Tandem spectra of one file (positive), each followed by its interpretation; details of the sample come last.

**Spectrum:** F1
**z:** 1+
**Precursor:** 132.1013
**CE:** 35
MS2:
58.065: 973 [C3H8N+ (loss of C3H6O2)]
59.073: 605
67.985: 19
69.069: 82 [C5H9+ (loss of CH5NO2)]
70.073: 19
72.080: 32
80.057: 37
86.096: 527 [C5H12N+ (loss of CH2O2)]
115.094: 118
132.101: 999 [precursor]
ID: Ion formula C6H14NO2+; adduct and structure open. Confidence 1.00. RT 8.3 min.
Chance of each structure for C6H13NO2 [M+H]+: Alanine betaine, CC(C(=O)[O-])[N+](C)(C)C 27%; none of these 73%

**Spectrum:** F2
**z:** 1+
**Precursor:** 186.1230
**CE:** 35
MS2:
57.069: 11
70.065: 999 [C4H8N+]
141.102: 139 [C7H13N2O+ (loss of CH3NO)]
169.096: 51 [C8H13N2O2+ (loss of NH3)]
186.123: 27 [precursor]
ID: Ion C8H16N3O2+, likely [M+H]+ of C8H15N3O2; structure open. Confidence 0.99. RT 8.3 min.
Chance of each structure for C8H15N3O2 [M+H]+: N-[(2S)-1-amino-1-oxopropan-2-yl]pyrrolidine-2-carboxamide, CC(NC(=O)C1CCCN1)C(N)=O 32%; none of these 68%

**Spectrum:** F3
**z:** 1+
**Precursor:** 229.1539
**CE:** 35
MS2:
60.081: 90 [C3H10N+]
70.065: 383 [C4H8N+]
85.955: 85
138.128: 85 [C9H16N+ (loss of C2H5NO3)]
142.086: 466 [C7H12NO2+ (loss of C4H9NO)]
155.936: 80
229.154: 999 [precursor]
ID: Ion formula C11H21N2O3+; adduct and structure open. Likely class: Carboxylic acids and derivatives. Confidence 0.96. RT 8.3 min.
Chance of each structure: Tmap, CC(C(=O)N1CCCC1C(=O)[O-])[N+](C)(C)C as [M]+ 10%; C[N+](C)(C)CCC(=O)N1CCCC1C(=O)O as [M]+ (in silico) 3%; none of these 87%

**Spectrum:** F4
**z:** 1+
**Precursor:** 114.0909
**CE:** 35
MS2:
55.054: 202 [C4H7+ (loss of C2H5NO)]
69.070: 339 [C5H9+ (loss of CH3NO)]
71.085: 188 [C5H11+ (loss of HNCO)]
72.080: 232 [C4H10N+ (loss of C2H2O)]
79.054: 365 [C6H7+ (loss of H2O + NH3)]
96.080: 290 [C6H10N+ (loss of H2O)]
97.064: 157 [C6H9O+ (loss of NH3)]
97.915: 125
106.064: 143
114.091: 999 [precursor]
ID: Ion formula C6H12NO+; adduct and structure open. Confidence 1.00. RT 8.3 min.

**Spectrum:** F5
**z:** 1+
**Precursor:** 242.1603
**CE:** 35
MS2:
70.065: 438 [C4H8N+]
82.929: 106
86.060: 190 [C4H8NO+]
124.038: 127 [C6H6NO2+]
127.028: 114
128.081: 648 [C5H10N3O+]
144.866: 112
183.112: 999 [C9H15N2O2+ (loss of CH5N3)]
238.101: 124
ID: Ion C10H20N5O2+, likely [M+H]+ of C10H19N5O2; structure open. Confidence 0.96. RT 8.4 min.
Chance of each structure for C10H19N5O2 [M+H]+: NC(=O)C1CCCN1C(=O)CCCN=C(N)N (in silico) 15%; NC(N)=NCCCC(=O)NC(=O)C1CCCN1 (in silico) 4%; NC(N)=NCCCC(=O)NC1CCCNC1=O (in silico) 3%; none of these 78%

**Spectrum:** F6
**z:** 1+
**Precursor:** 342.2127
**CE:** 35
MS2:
70.065: 999 [C4H8N+]
87.044: 150 [C4H7O2+]
145.097: 121
169.133: 363 [C9H17N2O+]
197.128: 174 [C10H17N2O2+]
254.240: 132
ID: Ion C15H28N5O4+, likely [M+H]+ of C15H27N5O4; structure open. Confidence 0.96. RT 8.4 min.
Chance of each structure for C15H27N5O4 [M+H]+: CC(NC(=O)CNC(=O)C(NC(=O)C1CCCN1)C(C)C)C(N)=O (in silico) 14%; none of these 86%

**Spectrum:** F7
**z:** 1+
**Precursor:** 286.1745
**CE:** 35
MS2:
57.989: 99
70.065: 999 [C4H8N+]
97.986: 97 [C3NO3+]
127.086: 426 [C6H11N2O+]
155.081: 178 [C7H11N2O2+]
157.139: 102
202.982: 108
ID: Ion C13H24N3O4+, likely [M+H]+ of C13H23N3O4; structure open. Confidence 0.98. RT 8.4 min.

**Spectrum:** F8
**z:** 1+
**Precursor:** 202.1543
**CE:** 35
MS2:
52.980: 28
58.065: 60 [C3H8N+]
84.080: 38
144.101: 999 [C7H14NO2+ (loss of C2H6N2)]
ID: Ion formula C9H20N3O2+; adduct and structure open. Confidence 0.97. RT 8.4 min.

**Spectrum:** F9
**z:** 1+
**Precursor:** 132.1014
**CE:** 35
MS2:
58.065: 36
69.069: 233 [C5H9+ (loss of CH5NO2)]
69.908: 31
86.096: 999 [C5H12N+ (loss of CH2O2)]
132.101: 47 [precursor]
ID: Ion C6H14NO2+, likely [M+H]+ of C6H13NO2; structure open. Confidence 0.99. RT 8.5 min.
Chance of each structure for C6H13NO2 [M+H]+: Isoleucine, CCC(C)C(N)C(=O)O 36%; none of these 64%

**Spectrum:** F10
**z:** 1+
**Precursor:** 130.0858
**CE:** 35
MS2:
57.070: 172 [C4H9+ (loss of C2H3NO2)]
70.065: 67 [C4H8N+ (loss of C2H4O2)]
74.096: 51 [C4H12N+ (loss of C2O2)]
82.065: 25
84.080: 999 [C5H10N+ (loss of CH2O2)]
88.112: 345
130.086: 167 [precursor]
ID: Ion C6H12NO2+, likely [M+H]+ of C6H11NO2; structure open. Confidence 0.94. RT 8.5 min.
Chance of each structure for C6H11NO2 [M+H]+: 2-iminohexanoic acid, CCCCC(=N)C(=O)O 4%; 2-imino-3-methylpentanoic acid, CCC(C)C(=N)C(=O)O 4%; Pipecolic acid, O=C(O)C1CCCCN1 3%; none of these 89%

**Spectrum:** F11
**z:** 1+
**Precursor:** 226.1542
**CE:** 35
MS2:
70.065: 616 [C4H8N+]
84.080: 199 [C5H10N+]
100.140: 93
117.980: 104
125.070: 423 [C6H9N2O+]
154.073: 107 [C7H10N2O2+•]
167.081: 484 [C8H11N2O2+ (loss of C3H9N)]
181.132: 126 [C10H17N2O+ (loss of CH3NO)]
209.128: 999 [C11H17N2O2+ (loss of NH3)]
226.155: 317 [precursor]
ID: Ion C11H20N3O2+, likely [M+H]+ of C11H19N3O2; structure open. Likely class: Carboxylic acids and derivatives. Confidence 0.80. RT 8.5 min.
Chance of each structure for C11H19N3O2 [M+H]+: NCCCCC1NC(=O)C2CCCN2C1=O 30%; none of these 70%

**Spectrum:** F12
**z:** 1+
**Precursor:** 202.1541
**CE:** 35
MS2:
58.065: 75 [C3H8N+]
84.080: 81 [C5H10N+]
92.096: 80
134.861: 75
144.101: 999 [C7H14NO2+ (loss of C2H6N2)]
178.220: 83
ID: Ion formula C9H20N3O2+; adduct and structure open. Confidence 0.97. RT 8.5 min.

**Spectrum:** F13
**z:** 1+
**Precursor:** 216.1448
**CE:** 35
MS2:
72.080: 636 [C4H10N+]
73.064: 372 [C4H9O+]
110.884: 247
112.075: 921 [C6H10NO+]
112.079: 253
129.102: 666 [C6H13N2O+ (loss of C2H5N3O)]
157.096: 776 [C7H13N2O2+ (loss of CH5N3)]
166.048: 247
199.118: 309 [C8H15N4O2+ (loss of NH3)]
216.145: 999 [precursor]
ID: Ion formula probably C8H18N5O2+. Confidence 0.87. RT 8.5 min.
Chance of each structure for C8H17N5O2 [M+H]+: [N-]=[N+]=NCCOC(=O)NCCCCCN (in silico) 5%; 2-acetamido-5-(diaminomethylideneamino)pentanamide, CC(=O)NC(CCCN=C(N)N)C(N)=O 5%; 5-(diaminomethylideneamino)-2-formamidohexanamide, CC(CCC(NC=O)C(N)=O)N=C(N)N 5%; none of these 85%

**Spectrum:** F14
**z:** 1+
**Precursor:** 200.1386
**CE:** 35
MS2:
57.069: 80 [C4H9+]
70.065: 999 [C4H8N+]
86.060: 312 [C4H8NO+]
98.059: 52 [C5H8NO+]
99.018: 44 [C3H3N2O2+]
103.086: 169 [C4H11N2O+ (loss of C5H7NO)]
141.065: 78 [C6H9N2O2+ (loss of C3H9N)]
183.087: 38
183.112: 84 [C9H15N2O2+ (loss of NH3)]
200.139: 114 [precursor]
ID: Ion C9H18N3O2+, likely [M+H]+ of C9H17N3O2; structure open. Confidence 0.88. RT 8.5 min.
Chance of each structure for C9H17N3O2 [M+H]+: N-(4-amino-4-oxobutyl)pyrrolidine-2-carboxamide, NC(=O)CCCNC(=O)C1CCCN1 19%; 2-amino-N-(4-amino-4-oxobutyl)pent-4-enamide, C=CCC(N)C(=O)NCCCC(N)=O 4%; none of these 77%

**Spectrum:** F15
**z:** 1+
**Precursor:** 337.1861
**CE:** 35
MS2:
70.065: 999 [C4H8N+]
70.087: 192
86.060: 663 [C4H8NO+]
114.054: 306 [C5H8NO2+]
127.086: 552 [C6H11N2O+]
143.081: 316 [C6H11N2O2+]
171.076: 376 [C7H11N2O3+]
240.133: 980 [C11H18N3O3+ (loss of C5H7NO)]
268.128: 575 [C12H18N3O4+ (loss of C4H7N)]
337.186: 817 [precursor]
ID: Ion C16H25N4O4+, likely [M+H]+ of C16H24N4O4; structure open. Likely class: Carboxylic acids and derivatives. Confidence 0.96. RT 8.5 min.

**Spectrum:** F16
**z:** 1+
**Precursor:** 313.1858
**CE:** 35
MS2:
70.065: 999 [C4H8N+]
72.080: 226 [C4H10N+]
86.060: 108 [C4H8NO+]
114.102: 124 [C5H12N3+]
129.102: 647 [C6H13N2O+]
143.117: 94 [C7H15N2O+]
157.096: 96 [C7H13N2O2+]
159.907: 101
211.154: 206 [C10H19N4O+]
296.171: 110
ID: Ion C14H25N4O4+, likely [M+H]+ of C14H24N4O4; structure open. Confidence 0.92. RT 8.6 min.

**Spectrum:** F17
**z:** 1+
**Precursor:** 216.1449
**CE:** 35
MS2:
53.036: 160
55.003: 146
86.060: 419 [C4H8NO+]
103.119: 148
112.075: 999 [C6H10NO+]
126.905: 155
128.081: 572 [C5H10N3O+ (loss of C3H8N2O)]
138.959: 146
157.097: 602 [C7H13N2O2+ (loss of CH5N3)]
216.145: 150 [precursor]
ID: Ion C8H18N5O2+, likely [M+H]+ of C8H17N5O2; structure open. Likely class: Carboxylic acids and derivatives. Confidence 0.97. RT 8.6 min.
Chance of each structure for C8H17N5O2 [M+H]+: CC(NC(=O)CCCN=C(N)N)C(N)=O (in silico) 22%; none of these 78%

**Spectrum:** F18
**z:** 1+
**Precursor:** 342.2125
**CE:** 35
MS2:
69.987: 113
70.065: 716 [C4H8N+]
86.096: 295 [C5H12N+]
127.086: 999 [C6H11N2O+]
149.016: 126
155.081: 905 [C7H11N2O2+]
211.120: 145 [C11H17NO3+•]
240.170: 233 [C12H22N3O2+]
277.139: 122
299.993: 139
ID: Ion C15H28N5O4+, likely [M+H]+ of C15H27N5O4; structure open. Confidence 0.95. RT 8.6 min.

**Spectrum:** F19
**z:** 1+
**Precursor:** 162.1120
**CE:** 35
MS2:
57.033: 115 [C3H5O+]
58.065: 57 [C3H8N+]
59.073: 51
60.080: 513 [C3H10N+]
85.028: 323 [C4H5O2+ (loss of C3H11NO)]
102.091: 262 [C5H12NO+ (loss of C2H4O2)]
103.038: 506 [C4H7O3+ (loss of C3H9N)]
162.112: 999 [precursor]
ID: Ion formula C7H16NO3+; adduct and structure open. Likely class: Organonitrogen compounds. Confidence 1.00. RT 8.6 min.

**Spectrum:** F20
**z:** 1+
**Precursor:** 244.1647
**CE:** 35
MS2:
58.027: 162 [C2H4NO+]
82.942: 168
86.060: 809 [C4H8NO+]
86.096: 210 [C5H12N+]
131.081: 999 [C5H11N2O2+]
145.096: 263 [C6H13N2O2+ (loss of C5H9NO)]
ID: Ion C11H22N3O3+, likely [M+H]+ of C11H21N3O3; structure open. Confidence 0.97. RT 8.6 min.
Chance of each structure for C11H21N3O3 [M+H]+: CCC(C)C(N)C(=O)N1CC(O)CC1C(N)=O 7%; CC(C)CC(N)C(=O)N1CC(O)CC1C(N)=O (in silico) 3%; none of these 90%

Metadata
Organism or sample type: Homo sapiens
Acquired on: Obitrap ID-X Tribrid
Time: 834 days post-mortem
Clinical group: deceased body donor
Material: tibial bone
Method: HILIC, positive ESI, metabolomics
Decomposition stage: Skeletonised
Study: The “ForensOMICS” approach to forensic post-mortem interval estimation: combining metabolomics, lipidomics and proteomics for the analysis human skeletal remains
